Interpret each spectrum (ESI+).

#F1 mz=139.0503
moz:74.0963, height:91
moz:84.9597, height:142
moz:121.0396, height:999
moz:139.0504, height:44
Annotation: C6H7N2O2+; most likely C6H6N2O2 as [M+H]+. No structure assigned. tR 86 s.
Annotated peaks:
- m/z 139.0504 C6H7N2O2+ (precursor)
- m/z 121.0396 C6H5N2O+ (H2O lost)
Possible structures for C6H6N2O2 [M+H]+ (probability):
- Urocanic acid, O=C(O)C=Cc1cnc[nH]1: 0.36
- Nicoxamat, O=C(NO)c1cccnc1: 0.11
- 2-aminonicotinic acid, Nc1ncccc1C(=O)O: 0.10
- other: 0.43

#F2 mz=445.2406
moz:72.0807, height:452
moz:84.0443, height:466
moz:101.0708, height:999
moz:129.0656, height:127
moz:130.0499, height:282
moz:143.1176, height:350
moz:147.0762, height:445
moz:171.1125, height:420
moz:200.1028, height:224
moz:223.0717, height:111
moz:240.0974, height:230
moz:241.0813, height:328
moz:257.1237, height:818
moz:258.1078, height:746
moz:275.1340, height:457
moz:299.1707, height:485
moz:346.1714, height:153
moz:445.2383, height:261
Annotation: C18H33N6O7+; most likely C18H32N6O7 as [M+H]+. No structure assigned. tR 87 s.
Annotated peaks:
- m/z 445.2383 C18H33N6O7+ (precursor)
- m/z 346.1714 C13H24N5O6+ (C5H9NO lost)
- m/z 299.1707 C13H23N4O4+
- m/z 275.1340 C10H19N4O5+
- m/z 258.1078 C10H16N3O5+
- m/z 257.1237 C10H17N4O4+
- m/z 241.0813 C10H13N2O5+
- m/z 240.0974 C10H14N3O4+
- m/z 200.1028 C8H14N3O3+
- m/z 171.1125 C8H15N2O2+
- m/z 147.0762 C5H11N2O3+
- m/z 143.1176 C7H15N2O+
- m/z 130.0499 C5H8NO3+
- m/z 129.0656 C5H9N2O2+
- m/z 101.0708 C4H9N2O+
- m/z 84.0443 C4H6NO+
- m/z 72.0807 C4H10N+
Possible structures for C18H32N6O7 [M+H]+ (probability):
- CC(NC(=O)C(N)C(C)C)C(=O)NC(CCC(N)=O)C(=O)NC(CCC(N)=O)C(=O)O (in silico): 0.13
- other: 0.87

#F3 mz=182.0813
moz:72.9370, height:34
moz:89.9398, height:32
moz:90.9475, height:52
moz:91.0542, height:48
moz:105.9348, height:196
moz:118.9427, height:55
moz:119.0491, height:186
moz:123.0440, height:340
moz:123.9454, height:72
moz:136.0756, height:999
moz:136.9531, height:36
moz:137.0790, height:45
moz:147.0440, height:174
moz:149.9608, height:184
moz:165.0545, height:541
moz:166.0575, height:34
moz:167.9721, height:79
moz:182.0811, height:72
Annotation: C9H11NO3, seen as [M+H]+; assigned to Tyrosine, NC(Cc1ccc(O)cc1)C(=O)O. Likely class: Carboxylic acids and derivatives. tR 94 s.
Annotated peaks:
- m/z 182.0811 C9H12NO3+ (precursor)
- m/z 165.0545 C9H9O3+ (NH3 lost)
- m/z 147.0440 C9H7O2+ (H2O + NH3 lost)
- m/z 136.0756 C8H10NO+ tyrosine immonium
- m/z 123.0440 C7H7O2+ (C2H5NO lost)
- m/z 119.0491 C8H7O+ (CH5NO2 lost)
- m/z 91.0542 C7H7+ benzyl/tropylium
Possible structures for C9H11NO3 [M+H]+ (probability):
- Tyrosine, NC(Cc1ccc(O)cc1)C(=O)O: 0.99
- other: 0.01

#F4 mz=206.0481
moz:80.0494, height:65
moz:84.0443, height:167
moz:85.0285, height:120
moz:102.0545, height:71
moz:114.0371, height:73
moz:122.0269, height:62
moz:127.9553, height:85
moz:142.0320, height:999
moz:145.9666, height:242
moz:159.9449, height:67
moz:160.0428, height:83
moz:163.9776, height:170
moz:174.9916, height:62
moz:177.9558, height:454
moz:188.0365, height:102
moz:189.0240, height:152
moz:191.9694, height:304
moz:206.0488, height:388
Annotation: The ion is C7H12NO4S+. tR 96 s.
Annotated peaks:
- m/z 206.0488 C7H12NO4S+ (precursor)
- m/z 188.0365 C7H10NO3S+ (H2O lost)
- m/z 160.0428 C6H10NO2S+ (CH2O2 lost)
- m/z 145.9666 C4H2O4S+•
- m/z 142.0320 C6H8NOS+ (CH2O2 + H2O lost)
- m/z 122.0269 C3H8NO2S+ (C4H4O2 lost)
- m/z 114.0371 C5H8NS+ (C2H4O4 lost)
- m/z 102.0545 C4H8NO2+
- m/z 85.0285 C4H5O2+
- m/z 84.0443 C4H6NO+
- m/z 80.0494 C5H6N+

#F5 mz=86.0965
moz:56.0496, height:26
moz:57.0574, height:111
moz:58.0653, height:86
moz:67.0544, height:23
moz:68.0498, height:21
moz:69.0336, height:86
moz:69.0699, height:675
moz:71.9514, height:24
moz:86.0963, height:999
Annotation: The ion is C5H12N+. tR 108 s.
Annotated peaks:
- m/z 86.0963 C5H12N+ (precursor)
- m/z 69.0699 C5H9+ (NH3 lost)
- m/z 58.0653 C3H8N+ (C2H4 lost)

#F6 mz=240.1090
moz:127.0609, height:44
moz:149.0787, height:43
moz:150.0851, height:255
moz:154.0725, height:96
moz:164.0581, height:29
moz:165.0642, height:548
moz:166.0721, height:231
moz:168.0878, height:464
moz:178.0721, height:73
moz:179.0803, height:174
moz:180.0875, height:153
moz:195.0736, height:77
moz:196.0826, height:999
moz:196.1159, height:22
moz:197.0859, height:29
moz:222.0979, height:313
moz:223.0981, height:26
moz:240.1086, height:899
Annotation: [M+H]+ of Dihydrobiopterin (C9H13N5O3); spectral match. CC(O)C(O)C1=Nc2c([nH]c(N)nc2=O)NC1. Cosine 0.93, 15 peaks. tR 108 s.
Annotated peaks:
- m/z 240.1086 C9H14N5O3+ (precursor)
- m/z 222.0979 C9H12N5O2+ (H2O lost)
- m/z 196.0826 C7H10N5O2+ (C2H4O lost)
- m/z 180.0875 C7H10N5O+ (C2H4O2 lost)
- m/z 179.0803 C7H9N5O+•
- m/z 178.0721 C7H8N5O+ (C2H6O2 lost)
- m/z 168.0878 C6H10N5O+ (C3H4O2 lost)
- m/z 166.0721 C6H8N5O+ (C3H6O2 lost)
- m/z 165.0642 C6H7N5O+•
- m/z 154.0725 C5H8N5O+ (C4H6O2 lost)
- m/z 127.0609 C4H7N4O+

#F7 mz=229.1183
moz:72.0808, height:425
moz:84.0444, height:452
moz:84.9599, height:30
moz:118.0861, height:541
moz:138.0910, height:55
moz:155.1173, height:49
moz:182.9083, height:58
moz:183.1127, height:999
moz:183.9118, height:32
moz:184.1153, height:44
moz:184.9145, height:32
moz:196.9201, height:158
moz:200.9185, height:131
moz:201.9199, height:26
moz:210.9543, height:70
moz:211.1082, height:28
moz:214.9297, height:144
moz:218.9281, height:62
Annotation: C10H17N2O4+; most likely C10H16N2O4 as [M+H]+. No structure assigned. Likely class: Carboxylic acids and derivatives. tR 113 s.
Annotated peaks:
- m/z 183.1127 C9H15N2O2+ (CH2O2 lost)
- m/z 155.1173 C8H15N2O+ (C2H2O3 lost)
- m/z 138.0910 C8H12NO+ (C2H5NO3 lost)
- m/z 118.0861 C5H12NO2+
- m/z 84.0444 C4H6NO+
- m/z 72.0808 C4H10N+
Possible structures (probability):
- Pyroglutamylvaline, CC(C)C(NC(=O)C1CCC(=O)N1)C(=O)O as [M+H]+: 0.18
- H-glu-val-oh, CC(C)C(NC(=O)C(N)CCC(=O)O)C(=O)O as [M+H-H2O]+: 0.05
- other: 0.77

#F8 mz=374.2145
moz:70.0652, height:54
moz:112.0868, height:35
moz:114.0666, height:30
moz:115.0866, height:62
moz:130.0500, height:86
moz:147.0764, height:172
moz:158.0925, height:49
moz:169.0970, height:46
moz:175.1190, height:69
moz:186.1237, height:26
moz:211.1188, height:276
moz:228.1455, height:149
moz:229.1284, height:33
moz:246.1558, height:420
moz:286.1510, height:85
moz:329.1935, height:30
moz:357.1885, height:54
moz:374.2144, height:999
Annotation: C14H28N7O5+; most likely C14H27N7O5 as [M+H]+. No structure assigned. tR 125 s.
Annotated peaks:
- m/z 374.2144 C14H28N7O5+ (precursor)
- m/z 357.1885 C14H25N6O5+ (NH3 lost)
- m/z 329.1935 C13H25N6O4+ (CH3NO lost)
- m/z 286.1510 C11H20N5O4+ (C3H8N2O lost)
- m/z 246.1558 C9H20N5O3+
- m/z 229.1284 C9H17N4O3+
- m/z 228.1455 C9H18N5O2+
- m/z 211.1188 C9H15N4O2+
- m/z 186.1237 C8H16N3O2+
- m/z 175.1190 C6H15N4O2+
- m/z 169.0970 C8H13N2O2+
- m/z 158.0925 C6H12N3O2+
- m/z 147.0764 C5H11N2O3+
- m/z 130.0500 C5H8NO3+
- m/z 115.0866 C5H11N2O+
- m/z 114.0666 C4H8N3O+
- m/z 112.0868 C5H10N3+
- m/z 70.0652 C4H8N+
Possible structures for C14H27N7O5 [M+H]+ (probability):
- Ala-Arg-Gln, CC(N)C(=O)NC(CCCN=C(N)N)C(=O)NC(CCC(N)=O)C(=O)O: 0.43
- other: 0.57

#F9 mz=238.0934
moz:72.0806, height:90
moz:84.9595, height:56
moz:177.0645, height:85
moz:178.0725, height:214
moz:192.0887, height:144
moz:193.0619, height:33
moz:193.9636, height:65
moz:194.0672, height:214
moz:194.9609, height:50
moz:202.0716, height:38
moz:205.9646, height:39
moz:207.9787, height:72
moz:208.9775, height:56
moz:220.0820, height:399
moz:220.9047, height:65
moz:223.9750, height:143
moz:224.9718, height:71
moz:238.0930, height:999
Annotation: C9H12N5O3+; most likely C9H11N5O3 as [M+H]+. No structure assigned. tR 125 s.
Annotated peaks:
- m/z 238.0930 C9H12N5O3+ (precursor)
- m/z 220.0820 C9H10N5O2+ (H2O lost)
- m/z 202.0716 C9H8N5O+ (2 H2O lost)
- m/z 194.0672 C7H8N5O2+ (C2H4O lost)
- m/z 192.0887 C8H10N5O+ (CH2O2 lost)
- m/z 178.0725 C7H8N5O+ (C2H4O2 lost)
- m/z 177.0645 C7H7N5O+•
Possible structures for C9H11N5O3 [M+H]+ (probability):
- 7-[(1R,2S)-1,2-dihydroxypropyl]-2-imino-4aH-pteridin-4-one, CC(O)C(O)C1=NC2=NC(=N)NC(=O)C2N=C1: 0.21
- Biopterin, CC(O)C(O)c1cnc2[nH]c(=N)nc(O)c2n1: 0.21
- other: 0.58

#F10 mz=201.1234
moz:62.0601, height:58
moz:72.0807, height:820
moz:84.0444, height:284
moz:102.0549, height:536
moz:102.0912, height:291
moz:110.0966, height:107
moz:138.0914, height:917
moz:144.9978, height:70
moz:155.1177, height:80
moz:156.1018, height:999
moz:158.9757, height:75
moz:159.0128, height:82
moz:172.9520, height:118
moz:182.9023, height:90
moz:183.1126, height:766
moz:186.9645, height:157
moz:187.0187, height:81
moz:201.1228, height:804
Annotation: The ion is C9H17N2O3+. tR 126 s.
Annotated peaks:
- m/z 201.1228 C9H17N2O3+ (precursor)
- m/z 183.1126 C9H15N2O2+ (H2O lost)
- m/z 156.1018 C8H14NO2+ (CH3NO lost)
- m/z 155.1177 C8H15N2O+ (CH2O2 lost)
- m/z 138.0914 C8H12NO+ (CH5NO2 lost)
- m/z 110.0966 C7H12N+ (C2H5NO3 lost)
- m/z 102.0912 C5H12NO+ (C4H5NO2 lost)
- m/z 102.0549 C4H8NO2+ (C5H9NO lost)
- m/z 84.0444 C4H6NO+
- m/z 72.0807 C4H10N+
- m/z 62.0601 C2H8NO+

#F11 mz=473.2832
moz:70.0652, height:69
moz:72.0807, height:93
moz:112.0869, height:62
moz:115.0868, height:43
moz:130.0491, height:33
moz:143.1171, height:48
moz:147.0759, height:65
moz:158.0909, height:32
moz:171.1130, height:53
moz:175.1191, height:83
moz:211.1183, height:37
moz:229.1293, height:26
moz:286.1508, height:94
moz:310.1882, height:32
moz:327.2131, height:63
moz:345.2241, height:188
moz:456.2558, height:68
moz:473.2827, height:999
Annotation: C19H37N8O6+; most likely C19H36N8O6 as [M+H]+. No structure assigned. Likely class: Polypeptides. tR 127 s.
Annotated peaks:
- m/z 473.2827 C19H37N8O6+ (precursor)
- m/z 456.2558 C19H34N7O6+ (NH3 lost)
- m/z 345.2241 C14H29N6O4+
- m/z 327.2131 C14H27N6O3+
- m/z 286.1508 C11H20N5O4+
- m/z 229.1293 C9H17N4O3+
- m/z 175.1191 C6H15N4O2+
- m/z 171.1130 C8H15N2O2+
- m/z 147.0759 C5H11N2O3+
- m/z 143.1171 C7H15N2O+
- m/z 130.0491 C5H8NO3+
- m/z 115.0868 C5H11N2O+
- m/z 112.0869 C5H10N3+
- m/z 72.0807 C4H10N+
- m/z 70.0652 C4H8N+
Possible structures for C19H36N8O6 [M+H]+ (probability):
- CC(NC(=O)C(N)C(C)C)C(=O)NC(CCCNC(=N)N)C(=O)NC(CCC(N)=O)C(=O)O (in silico): 0.11
- other: 0.89

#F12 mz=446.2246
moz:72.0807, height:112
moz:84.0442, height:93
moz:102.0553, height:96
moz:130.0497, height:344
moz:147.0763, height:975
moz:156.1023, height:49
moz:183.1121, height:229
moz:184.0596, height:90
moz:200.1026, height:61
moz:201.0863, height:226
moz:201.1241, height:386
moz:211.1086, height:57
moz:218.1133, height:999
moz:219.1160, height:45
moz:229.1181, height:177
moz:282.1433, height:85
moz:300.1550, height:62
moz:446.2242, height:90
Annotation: C18H32N5O8+; most likely C18H31N5O8 as [M+H]+. No structure assigned. Likely class: Carboxylic acids and derivatives. tR 150 s.
Annotated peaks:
- m/z 446.2242 C18H32N5O8+ (precursor)
- m/z 300.1550 C13H22N3O5+
- m/z 229.1181 C10H17N2O4+
- m/z 218.1133 C8H16N3O4+
- m/z 201.1241 C9H17N2O3+
- m/z 201.0863 C8H13N2O4+
- m/z 200.1026 C8H14N3O3+
- m/z 184.0596 C8H10NO4+
- m/z 183.1121 C9H15N2O2+
- m/z 156.1023 C8H14NO2+
- m/z 147.0763 C5H11N2O3+
- m/z 130.0497 C5H8NO3+
- m/z 102.0553 C4H8NO2+
- m/z 84.0442 C4H6NO+
- m/z 72.0807 C4H10N+
Possible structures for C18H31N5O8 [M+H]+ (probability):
- CC(NC(=O)C(NC(=O)C(N)CCC(=O)O)C(C)C)C(=O)NC(CCC(N)=O)C(=O)O (in silico): 0.10
- other: 0.90

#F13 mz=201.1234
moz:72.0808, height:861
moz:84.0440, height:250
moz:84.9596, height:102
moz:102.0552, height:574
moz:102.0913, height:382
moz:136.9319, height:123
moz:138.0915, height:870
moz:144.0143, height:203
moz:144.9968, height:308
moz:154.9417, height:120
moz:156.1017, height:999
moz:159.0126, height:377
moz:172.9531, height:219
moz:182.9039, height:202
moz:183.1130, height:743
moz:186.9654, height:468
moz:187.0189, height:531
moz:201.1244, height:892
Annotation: The ion is C9H17N2O3+. tR 158 s.
Annotated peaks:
- m/z 201.1244 C9H17N2O3+ (precursor)
- m/z 183.1130 C9H15N2O2+ (H2O lost)
- m/z 156.1017 C8H14NO2+ (CH3NO lost)
- m/z 138.0915 C8H12NO+ (CH5NO2 lost)
- m/z 102.0913 C5H12NO+ (C4H5NO2 lost)
- m/z 102.0552 C4H8NO2+ (C5H9NO lost)
- m/z 84.0440 C4H6NO+
- m/z 72.0808 C4H10N+

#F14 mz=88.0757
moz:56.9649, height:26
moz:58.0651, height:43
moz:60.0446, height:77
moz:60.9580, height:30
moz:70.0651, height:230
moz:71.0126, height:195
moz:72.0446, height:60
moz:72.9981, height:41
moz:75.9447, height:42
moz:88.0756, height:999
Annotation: C4H10NO+; most likely C4H9NO as [M+H]+. No structure assigned. tR 162 s.
Annotated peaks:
- m/z 88.0756 C4H10NO+ (precursor)
- m/z 72.0446 C3H6NO+ (CH4 lost)
- m/z 70.0651 C4H8N+ (H2O lost)
- m/z 60.0446 C2H6NO+ (C2H4 lost)
- m/z 58.0651 C3H8N+ (CH2O lost)
Possible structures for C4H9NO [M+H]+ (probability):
- Dimethylacetamide, CC(=O)N(C)C: 0.31
- Isobutyramide, CC(C)C(N)=O: 0.06
- other: 0.63

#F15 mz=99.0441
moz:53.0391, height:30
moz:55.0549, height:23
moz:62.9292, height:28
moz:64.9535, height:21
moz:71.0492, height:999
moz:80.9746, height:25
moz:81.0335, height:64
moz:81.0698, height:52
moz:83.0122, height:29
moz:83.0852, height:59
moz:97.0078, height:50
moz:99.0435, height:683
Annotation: The ion is C5H7O2+. tR 170 s.
Annotated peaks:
- m/z 99.0435 C5H7O2+ (precursor)
- m/z 81.0335 C5H5O+ (H2O lost)
- m/z 71.0492 C4H7O+ (CO lost)
Possible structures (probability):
- Levulinic acid, CC(=O)CCC(=O)O as [M+H-H2O]+: 0.30
- 2-methylbut-2-enedial, CC(C=O)=CC=O as [M+H]+: 0.05
- alpha-Angelica lactone, CC1=CCC(=O)O1 as [M+H]+: 0.03
- other: 0.62

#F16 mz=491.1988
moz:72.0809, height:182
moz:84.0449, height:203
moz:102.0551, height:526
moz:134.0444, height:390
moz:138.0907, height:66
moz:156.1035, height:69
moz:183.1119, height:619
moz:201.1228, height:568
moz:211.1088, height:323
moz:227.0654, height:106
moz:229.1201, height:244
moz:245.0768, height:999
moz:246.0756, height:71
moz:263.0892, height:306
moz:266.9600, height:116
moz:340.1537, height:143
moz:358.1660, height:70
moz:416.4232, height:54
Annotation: C19H31N4O11+; most likely C19H30N4O11 as [M+H]+. No structure assigned. tR 172 s.
Annotated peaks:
- m/z 340.1537 C18H20N4O3+•
- m/z 266.9600 C4HN3O11+•
- m/z 263.0892 C12H13N3O4+•
- m/z 246.0756 C13H12NO4+
- m/z 245.0768 C9H13N2O6+
- m/z 229.1201 C13H15N3O+•
- m/z 227.0654 C9H11N2O5+
- m/z 201.1228 C9H17N2O3+
- m/z 183.1119 C9H15N2O2+
- m/z 138.0907 C8H12NO+
- m/z 134.0444 C4H8NO4+
- m/z 102.0551 C4H8NO2+
- m/z 84.0449 C4H6NO+
- m/z 72.0809 C4H10N+
Possible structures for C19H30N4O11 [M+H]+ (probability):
- CC(C)C(NC(=O)C(N)CCC(=O)O)C(=O)NC(CCC(=O)O)C(=O)NC(CC(=O)O)C(=O)O (in silico): 0.18
- other: 0.82

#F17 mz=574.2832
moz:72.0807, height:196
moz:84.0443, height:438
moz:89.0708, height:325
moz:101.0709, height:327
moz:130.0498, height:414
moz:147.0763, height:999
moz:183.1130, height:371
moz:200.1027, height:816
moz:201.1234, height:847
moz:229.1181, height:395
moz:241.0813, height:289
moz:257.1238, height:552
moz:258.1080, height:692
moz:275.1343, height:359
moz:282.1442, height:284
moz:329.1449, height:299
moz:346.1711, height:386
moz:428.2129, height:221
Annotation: C23H40N7O10+; most likely C23H39N7O10 as [M+H]+. No structure assigned. Likely class: Carboxylic acids and derivatives. tR 173 s.
Annotated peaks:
- m/z 428.2129 C18H30N5O7+
- m/z 282.1442 C13H20N3O4+
- m/z 275.1343 C10H19N4O5+
- m/z 258.1080 C10H16N3O5+
- m/z 241.0813 C10H13N2O5+
- m/z 229.1181 C10H17N2O4+
- m/z 201.1234 C9H17N2O3+
- m/z 200.1027 C8H14N3O3+
- m/z 183.1130 C9H15N2O2+
- m/z 147.0763 C5H11N2O3+
- m/z 130.0498 C5H8NO3+
- m/z 101.0709 C4H9N2O+
- m/z 89.0708 C3H9N2O+
- m/z 84.0443 C4H6NO+
- m/z 72.0807 C4H10N+
Possible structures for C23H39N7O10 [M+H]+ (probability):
- CC(NC(=O)C(NC(=O)C(N)CCC(=O)O)C(C)C)C(=O)NC(CCC(N)=O)C(=O)NC(CCC(N)=O)C(=O)O (in silico): 0.18
- other: 0.82

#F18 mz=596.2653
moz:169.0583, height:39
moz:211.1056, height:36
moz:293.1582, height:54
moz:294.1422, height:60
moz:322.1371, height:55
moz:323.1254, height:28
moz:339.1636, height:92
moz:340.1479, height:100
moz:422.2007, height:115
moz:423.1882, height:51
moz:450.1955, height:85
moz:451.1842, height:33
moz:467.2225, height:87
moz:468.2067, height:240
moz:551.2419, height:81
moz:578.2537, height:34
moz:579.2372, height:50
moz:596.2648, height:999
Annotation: C23H39N7NaO10+; most likely C23H39N7O10 as [M+Na]+. No structure assigned. tR 174 s.
Annotated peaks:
- m/z 596.2648 C23H39N7NaO10+ (precursor)
- m/z 579.2372 C23H36N6NaO10+ (NH3 lost)
- m/z 578.2537 C23H37N7NaO9+ (H2O lost)
- m/z 551.2419 C22H36N6NaO9+ (CH3NO lost)
- m/z 468.2067 C18H31N5NaO8+
- m/z 467.2225 C18H32N6NaO7+
- m/z 322.1371 C13H21N3NaO5+
- m/z 294.1422 C12H21N3NaO4+
- m/z 293.1582 C12H22N4NaO3+
- m/z 211.1056 C8H16N2NaO3+
- m/z 169.0583 C5H10N2NaO3+

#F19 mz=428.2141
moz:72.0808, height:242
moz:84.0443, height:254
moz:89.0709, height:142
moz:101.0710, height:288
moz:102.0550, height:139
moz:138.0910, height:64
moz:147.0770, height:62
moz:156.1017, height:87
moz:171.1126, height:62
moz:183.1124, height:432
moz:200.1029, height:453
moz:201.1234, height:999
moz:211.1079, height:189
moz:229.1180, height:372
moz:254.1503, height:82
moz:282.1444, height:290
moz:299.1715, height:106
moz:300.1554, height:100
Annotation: The ion is C18H30N5O7+. tR 175 s.
Annotated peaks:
- m/z 300.1554 C13H22N3O5+
- m/z 299.1715 C13H23N4O4+
- m/z 282.1444 C13H20N3O4+
- m/z 254.1503 C12H20N3O3+
- m/z 229.1180 C10H17N2O4+
- m/z 211.1079 C10H15N2O3+
- m/z 201.1234 C9H17N2O3+
- m/z 200.1029 C8H14N3O3+
- m/z 183.1124 C9H15N2O2+
- m/z 171.1126 C8H15N2O2+
- m/z 156.1017 C8H14NO2+
- m/z 147.0770 C5H11N2O3+
- m/z 138.0910 C8H12NO+
- m/z 102.0550 C4H8NO2+
- m/z 101.0710 C4H9N2O+
- m/z 89.0709 C3H9N2O+
- m/z 84.0443 C4H6NO+
- m/z 72.0808 C4H10N+

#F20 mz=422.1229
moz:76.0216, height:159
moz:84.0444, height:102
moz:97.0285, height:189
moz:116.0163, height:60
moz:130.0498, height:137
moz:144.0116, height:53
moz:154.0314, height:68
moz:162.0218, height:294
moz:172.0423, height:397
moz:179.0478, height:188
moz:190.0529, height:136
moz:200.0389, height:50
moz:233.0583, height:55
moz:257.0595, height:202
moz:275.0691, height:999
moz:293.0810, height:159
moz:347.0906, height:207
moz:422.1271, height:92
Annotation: C15H24N3O9S+; most likely C15H23N3O9S as [M+H]+. No structure assigned. Likely class: Carboxylic acids and derivatives. tR 175 s.
Annotated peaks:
- m/z 422.1271 C15H24N3O9S+ (precursor)
- m/z 347.0906 C13H19N2O7S+ (C2H5NO2 lost)
- m/z 275.0691 C10H15N2O5S+
- m/z 257.0595 C10H13N2O4S+
- m/z 233.0583 C8H13N2O4S+
- m/z 190.0529 C7H12NO3S+
- m/z 179.0478 C5H11N2O3S+
- m/z 172.0423 C7H10NO2S+
- m/z 162.0218 C5H8NO3S+
- m/z 154.0314 C7H8NOS+
- m/z 144.0116 C5H6NO2S+
- m/z 130.0498 C5H8NO3+
- m/z 116.0163 C4H6NOS+
- m/z 97.0285 C5H5O2+
- m/z 84.0444 C4H6NO+
- m/z 76.0216 C2H6NS+

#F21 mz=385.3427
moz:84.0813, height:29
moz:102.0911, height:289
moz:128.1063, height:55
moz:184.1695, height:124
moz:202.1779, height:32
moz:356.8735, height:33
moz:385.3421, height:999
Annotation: C22H45N2O3+; most likely C22H44N2O3 as [M+H]+. No structure assigned. tR 192 s.
Annotated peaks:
- m/z 385.3421 C22H45N2O3+ (precursor)
- m/z 184.1695 C11H22NO+
- m/z 128.1063 C7H14NO+
- m/z 102.0911 C5H12NO+
- m/z 84.0813 C5H10N+

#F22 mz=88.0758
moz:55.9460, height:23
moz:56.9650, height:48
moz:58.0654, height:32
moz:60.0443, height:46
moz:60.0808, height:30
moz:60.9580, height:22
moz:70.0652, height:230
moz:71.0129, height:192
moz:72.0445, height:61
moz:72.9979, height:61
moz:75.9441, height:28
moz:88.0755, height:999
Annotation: C4H10NO+; most likely C4H9NO as [M+H]+. No structure assigned. tR 197 s.
Annotated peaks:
- m/z 88.0755 C4H10NO+ (precursor)
- m/z 72.0445 C3H6NO+ (CH4 lost)
- m/z 70.0652 C4H8N+ (H2O lost)
- m/z 60.0808 C3H10N+ (CO lost)
- m/z 60.0443 C2H6NO+ (C2H4 lost)
- m/z 58.0654 C3H8N+ (CH2O lost)
Possible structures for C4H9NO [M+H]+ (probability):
- Dimethylacetamide, CC(=O)N(C)C: 0.31
- Isobutyramide, CC(C)C(N)=O: 0.06
- other: 0.63

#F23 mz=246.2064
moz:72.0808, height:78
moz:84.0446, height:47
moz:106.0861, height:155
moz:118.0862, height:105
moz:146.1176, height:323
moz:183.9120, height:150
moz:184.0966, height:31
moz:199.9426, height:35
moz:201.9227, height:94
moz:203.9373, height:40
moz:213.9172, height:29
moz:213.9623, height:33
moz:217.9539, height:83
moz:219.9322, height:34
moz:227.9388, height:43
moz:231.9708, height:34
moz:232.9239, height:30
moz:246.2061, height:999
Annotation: C13H28NO3+; most likely C13H27NO3 as [M+H]+. No structure assigned. tR 200 s.
Annotated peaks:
- m/z 246.2061 C13H28NO3+ (precursor)
- m/z 146.1176 C7H16NO2+
- m/z 118.0862 C5H12NO2+
- m/z 106.0861 C4H12NO2+
- m/z 84.0446 C4H6NO+
- m/z 72.0808 C4H10N+
Possible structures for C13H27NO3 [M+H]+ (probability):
- CC(C)(O)CON1C(C)(C)CC(O)CC1(C)C: 0.18
- CC1(C)CC(O)CC(C)(C)N1CCOCCO (in silico): 0.11
- CC1(C)CC(O)CC(C)(C)N1C(C)(O)CCO: 0.05
- other: 0.66

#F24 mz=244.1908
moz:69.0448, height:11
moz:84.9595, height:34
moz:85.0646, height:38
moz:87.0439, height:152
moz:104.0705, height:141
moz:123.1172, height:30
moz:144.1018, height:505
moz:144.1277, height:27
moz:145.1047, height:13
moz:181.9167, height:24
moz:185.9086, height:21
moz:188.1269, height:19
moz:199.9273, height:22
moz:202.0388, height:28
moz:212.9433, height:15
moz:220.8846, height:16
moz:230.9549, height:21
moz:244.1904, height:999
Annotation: C13H26NO3+; most likely C13H25NO3 as [M+H]+. No structure assigned. Likely class: Piperidines. tR 208 s.
Annotated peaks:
- m/z 244.1904 C13H26NO3+ (precursor)
- m/z 144.1018 C7H14NO2+
- m/z 123.1172 C9H15+
- m/z 104.0705 C4H10NO2+
- m/z 87.0439 C4H7O2+
- m/z 85.0646 C5H9O+
Possible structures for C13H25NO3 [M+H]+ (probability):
- CC(=O)OCCN1C(C)(C)CC(O)CC1(C)C (in silico): 0.13
- CC1(C)CC(O)CC(C)(C)N1CCCC(=O)O: 0.09
- other: 0.78

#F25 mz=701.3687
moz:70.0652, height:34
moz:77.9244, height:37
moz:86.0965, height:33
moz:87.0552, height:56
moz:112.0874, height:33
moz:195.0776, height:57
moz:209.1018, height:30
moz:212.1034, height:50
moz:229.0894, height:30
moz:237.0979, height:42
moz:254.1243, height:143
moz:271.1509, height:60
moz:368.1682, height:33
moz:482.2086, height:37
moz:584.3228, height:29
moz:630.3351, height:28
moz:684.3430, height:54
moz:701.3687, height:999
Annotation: C27H49N12O10+; most likely C27H48N12O10 as [M+H]+. No structure assigned. tR 208 s.
Annotated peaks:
- m/z 701.3687 C27H49N12O10+ (precursor)
- m/z 684.3430 C27H46N11O10+ (NH3 lost)
- m/z 630.3351 C27H42N12O6+•
- m/z 584.3228 C20H44N10O10+•
- m/z 368.1682 C14H22N7O5+
- m/z 271.1509 C10H19N6O3+
- m/z 254.1243 C10H16N5O3+
- m/z 237.0979 C10H13N4O3+
- m/z 212.1034 C9H14N3O3+
- m/z 209.1018 C8H17O6+
- m/z 112.0874 C5H10N3+
- m/z 87.0552 C3H7N2O+
- m/z 86.0965 C5H12N+
- m/z 70.0652 C4H8N+

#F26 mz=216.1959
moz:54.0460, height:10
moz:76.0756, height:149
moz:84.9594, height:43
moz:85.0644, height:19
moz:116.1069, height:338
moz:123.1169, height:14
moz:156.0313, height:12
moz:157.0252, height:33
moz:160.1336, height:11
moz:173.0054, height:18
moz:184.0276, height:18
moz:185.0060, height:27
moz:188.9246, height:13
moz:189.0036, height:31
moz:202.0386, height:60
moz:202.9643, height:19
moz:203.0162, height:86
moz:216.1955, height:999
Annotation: C12H26NO2+; most likely C12H25NO2 as [M+H]+. No structure assigned. tR 209 s.
Annotated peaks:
- m/z 216.1955 C12H26NO2+ (precursor)
- m/z 123.1169 C9H15+ (C3H11NO2 lost)
- m/z 116.1069 C6H14NO+
- m/z 85.0644 C5H9O+
- m/z 76.0756 C3H10NO+
Possible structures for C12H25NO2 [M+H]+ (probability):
- 1-(2-methoxyethyl)-2,2,6,6-tetramethylpiperidin-4-ol, COCCN1C(C)(C)CC(O)CC1(C)C: 0.17
- 1-(2-hydroxypropyl)-2,2,6,6-tetramethylpiperidin-4-ol, CC(O)CN1C(C)(C)CC(O)CC1(C)C: 0.13
- 1-(3-hydroxypropyl)-2,2,6,6-tetramethylpiperidin-4-ol, CC1(C)CC(O)CC(C)(C)N1CCCO (in silico): 0.06
- other: 0.64

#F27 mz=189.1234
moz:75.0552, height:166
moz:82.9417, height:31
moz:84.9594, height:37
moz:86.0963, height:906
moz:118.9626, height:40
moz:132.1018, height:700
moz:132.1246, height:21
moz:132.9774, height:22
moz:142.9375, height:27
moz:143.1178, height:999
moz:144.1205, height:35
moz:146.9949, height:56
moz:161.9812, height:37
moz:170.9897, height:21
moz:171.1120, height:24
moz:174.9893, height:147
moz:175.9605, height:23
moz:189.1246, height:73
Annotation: C8H17N2O3+; most likely C8H16N2O3 as [M+H]+. No structure assigned. tR 216 s.
Annotated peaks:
- m/z 189.1246 C8H17N2O3+ (precursor)
- m/z 143.1178 C7H15N2O+ (CH2O2 lost)
- m/z 132.1018 C6H14NO2+ (C2H3NO lost)
- m/z 86.0963 C5H12N+
- m/z 75.0552 C2H7N2O+
Possible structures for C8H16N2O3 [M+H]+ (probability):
- Gly-Ile, CCC(C)C(NC(=O)CN)C(=O)O: 0.14
- Gly-Leu, CC(C)CC(NC(=O)CN)C(=O)O: 0.07
- other: 0.79

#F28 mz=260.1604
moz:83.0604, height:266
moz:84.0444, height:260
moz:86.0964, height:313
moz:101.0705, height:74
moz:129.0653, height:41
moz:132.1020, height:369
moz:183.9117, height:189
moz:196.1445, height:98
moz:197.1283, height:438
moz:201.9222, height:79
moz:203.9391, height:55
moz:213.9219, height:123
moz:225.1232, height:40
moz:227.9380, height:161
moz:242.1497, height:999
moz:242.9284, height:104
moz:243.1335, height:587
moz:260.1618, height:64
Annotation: C11H22N3O4+; most likely C11H21N3O4 as [M+H]+. No structure assigned. Likely class: Carboxylic acids and derivatives. tR 223 s.
Annotated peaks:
- m/z 260.1618 C11H22N3O4+ (precursor)
- m/z 243.1335 C11H19N2O4+ (NH3 lost)
- m/z 242.1497 C11H20N3O3+ (H2O lost)
- m/z 197.1283 C10H17N2O2+ (CH5NO2 lost)
- m/z 196.1445 C10H18N3O+ (CH2O2 + H2O lost)
- m/z 132.1020 C6H14NO2+
- m/z 129.0653 C5H9N2O2+
- m/z 101.0705 C4H9N2O+
- m/z 86.0964 C5H12N+
- m/z 84.0444 C4H6NO+
- m/z 83.0604 C4H7N2+
Possible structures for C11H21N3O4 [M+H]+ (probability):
- Gln-Ile, CCC(C)C(NC(=O)C(N)CCC(N)=O)C(=O)O: 0.10
- Gln-Leu, CC(C)CC(NC(=O)C(N)CCC(N)=O)C(=O)O: 0.06
- other: 0.84

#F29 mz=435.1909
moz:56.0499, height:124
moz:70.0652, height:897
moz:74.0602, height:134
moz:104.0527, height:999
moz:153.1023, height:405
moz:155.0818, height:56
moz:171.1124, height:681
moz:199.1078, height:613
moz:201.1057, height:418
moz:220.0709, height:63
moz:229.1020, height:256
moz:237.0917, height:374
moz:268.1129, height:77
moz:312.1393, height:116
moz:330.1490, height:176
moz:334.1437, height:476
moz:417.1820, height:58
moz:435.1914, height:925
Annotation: C17H31N4O7S+; most likely C17H30N4O7S as [M+H]+. No structure assigned. tR 226 s.
Annotated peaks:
- m/z 435.1914 C17H31N4O7S+ (precursor)
- m/z 334.1437 C13H24N3O5S+
- m/z 268.1129 C8H18N3O7+
- m/z 229.1020 C6H17N2O7+
- m/z 220.0709 C10H10N3O3+
- m/z 201.1057 C9H17N2OS+
- m/z 199.1078 C9H15N2O3+
- m/z 171.1124 C8H15N2O2+
- m/z 155.0818 C7H11N2O2+
- m/z 153.1023 C8H13N2O+
- m/z 104.0527 C4H10NS+
- m/z 74.0602 C3H8NO+
- m/z 70.0652 C4H8N+
- m/z 56.0499 C3H6N+
Possible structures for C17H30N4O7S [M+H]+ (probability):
- CSCCC(NC(=O)C1CCCN1C(=O)C(N)C(C)O)C(=O)NC(CO)C(=O)O (in silico): 0.22
- other: 0.78

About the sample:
Organism: Mus musculus
Mass spectrometer: Q Exactive HF
Material: pancreatic islets
Data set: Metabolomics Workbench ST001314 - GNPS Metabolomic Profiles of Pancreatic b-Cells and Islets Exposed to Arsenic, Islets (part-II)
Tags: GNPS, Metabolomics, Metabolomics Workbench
